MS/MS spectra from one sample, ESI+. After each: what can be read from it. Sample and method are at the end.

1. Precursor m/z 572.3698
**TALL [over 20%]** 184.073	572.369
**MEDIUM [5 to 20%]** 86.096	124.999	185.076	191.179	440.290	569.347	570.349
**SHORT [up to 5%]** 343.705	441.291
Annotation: Ion C30H55NO7P+, likely [M+H]+ of C30H54NO7P; structure open. Class: Glycerophospholipids. It comes off at 10.5 min.
Peaks:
m/z 572.369 C30H55NO7P+ precursor
m/z 440.290 C24H43NO4P+ (C6H12O3 lost)
m/z 184.073 C5H15NO4P+
m/z 124.999 C2H6O4P+
m/z 86.096 C5H12N+

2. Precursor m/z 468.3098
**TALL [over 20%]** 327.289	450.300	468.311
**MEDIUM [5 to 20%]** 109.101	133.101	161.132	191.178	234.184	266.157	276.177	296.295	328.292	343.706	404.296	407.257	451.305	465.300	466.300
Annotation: lysophosphatidylethanolamine; LPE 17:0; C22H46NO7P; [M+H]+. It comes off at 10.5 min.
Peaks:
m/z 468.311 C22H47NO7P+ precursor
m/z 327.289 C20H39O3+ (C2H8NO4P lost)
m/z 296.295 C19H38NO+ (C3H9O6P lost)
m/z 234.184 C15H24NO+
m/z 161.132 C12H17+
m/z 133.101 C10H13+
m/z 109.101 C8H13+

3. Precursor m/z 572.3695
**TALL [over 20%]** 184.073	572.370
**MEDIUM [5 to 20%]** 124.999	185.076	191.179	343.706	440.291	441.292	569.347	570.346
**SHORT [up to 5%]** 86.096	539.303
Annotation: Ion C30H55NO7P+, likely [M+H]+ of C30H54NO7P; structure open. Class: Glycerophospholipids. It comes off at 10.6 min.
Peaks:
m/z 572.370 C30H55NO7P+ precursor
m/z 440.291 C24H43NO4P+ (C6H12O3 lost)
m/z 184.073 C5H15NO4P+
m/z 124.999 C2H6O4P+
m/z 86.096 C5H12N+

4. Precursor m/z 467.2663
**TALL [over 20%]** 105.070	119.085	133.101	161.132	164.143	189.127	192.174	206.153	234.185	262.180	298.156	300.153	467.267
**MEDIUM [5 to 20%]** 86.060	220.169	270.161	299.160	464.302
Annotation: Ion C25H40ClN2O4+, likely [M+H]+ of C25H39ClN2O4; structure open. Class: Carboxylic acids and derivatives. It comes off at 10.7 min.
Peaks:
m/z 467.267 C25H40ClN2O4+ precursor
m/z 298.156 C16H25ClNO2+ (C9H15NO2 lost)
m/z 270.161 C15H25ClNO+ (C10H15NO3 lost)
m/z 262.180 C16H24NO2+
m/z 234.185 C15H24NO+
m/z 220.169 C14H22NO+
m/z 206.153 C13H20NO+
m/z 192.174 C13H22N+
m/z 189.127 C13H17O+
m/z 164.143 C11H18N+
m/z 161.132 C12H17+
m/z 133.101 C10H13+
m/z 119.085 C9H11+
m/z 105.070 C8H9+
m/z 86.060 C4H8NO+
Ranked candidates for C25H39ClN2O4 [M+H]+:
Smenamide D, COC1=CC(=O)N(C(=O)C(C)=CC(C)CCC(=CCl)CCCN(C)C(C)=O)C1CC(C)C, p=28%
other, p=72%

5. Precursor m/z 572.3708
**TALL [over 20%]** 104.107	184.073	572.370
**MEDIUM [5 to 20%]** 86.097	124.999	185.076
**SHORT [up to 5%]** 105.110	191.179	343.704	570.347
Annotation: LPC 22:4, C30H54NO7P, [M+H]+; lysophosphatidylcholine by its class-specific fragments. It comes off at 10.9 min.
Peaks:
m/z 572.370 C30H55NO7P+ precursor
m/z 184.073 C5H15NO4P+
m/z 124.999 C2H6O4P+
m/z 104.107 C5H14NO+
m/z 86.097 C5H12N+

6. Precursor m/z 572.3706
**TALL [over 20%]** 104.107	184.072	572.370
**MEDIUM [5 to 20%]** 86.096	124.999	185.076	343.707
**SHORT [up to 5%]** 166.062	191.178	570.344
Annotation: Lipid: LPC 22:4 (C30H54NO7P, [M+H]+). It comes off at 10.9 min.
Peaks:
m/z 572.370 C30H55NO7P+ precursor
m/z 184.072 C5H15NO4P+
m/z 124.999 C2H6O4P+
m/z 104.107 C5H14NO+
m/z 86.096 C5H12N+

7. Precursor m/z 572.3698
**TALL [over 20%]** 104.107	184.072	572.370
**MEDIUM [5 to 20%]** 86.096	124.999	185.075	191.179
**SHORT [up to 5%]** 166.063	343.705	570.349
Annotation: Lipid: LPC 22:4 (C30H54NO7P, [M+H]+). It comes off at 10.9 min.
Peaks:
m/z 572.370 C30H55NO7P+ precursor
m/z 184.072 C5H15NO4P+
m/z 124.999 C2H6O4P+
m/z 104.107 C5H14NO+
m/z 86.096 C5H12N+

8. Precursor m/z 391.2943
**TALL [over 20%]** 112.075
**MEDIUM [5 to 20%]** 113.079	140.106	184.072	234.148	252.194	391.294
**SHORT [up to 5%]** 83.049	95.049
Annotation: Tentative composition C23H39N2O3+. It comes off at 11.1 min.
Peaks:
m/z 391.294 C23H39N2O3+ precursor
m/z 252.194 C15H26NO2+ (C8H13NO lost)
m/z 234.148 C14H20NO2+ (C9H19NO lost)
m/z 140.106 C8H14NO+
m/z 112.075 C6H10NO+
m/z 95.049 C6H7O+

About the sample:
Source: Smenospongia (sponge)
Preparation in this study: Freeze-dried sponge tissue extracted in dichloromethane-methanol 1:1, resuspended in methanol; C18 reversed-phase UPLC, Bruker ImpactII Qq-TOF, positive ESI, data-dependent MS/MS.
Material: frozen sponge tissue
Extract: dichloromethane-methanol (1:1)
Method: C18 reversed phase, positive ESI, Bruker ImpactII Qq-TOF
Setting: Florida Keys
Data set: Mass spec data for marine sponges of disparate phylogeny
Tags: Marine sponge, Natural products
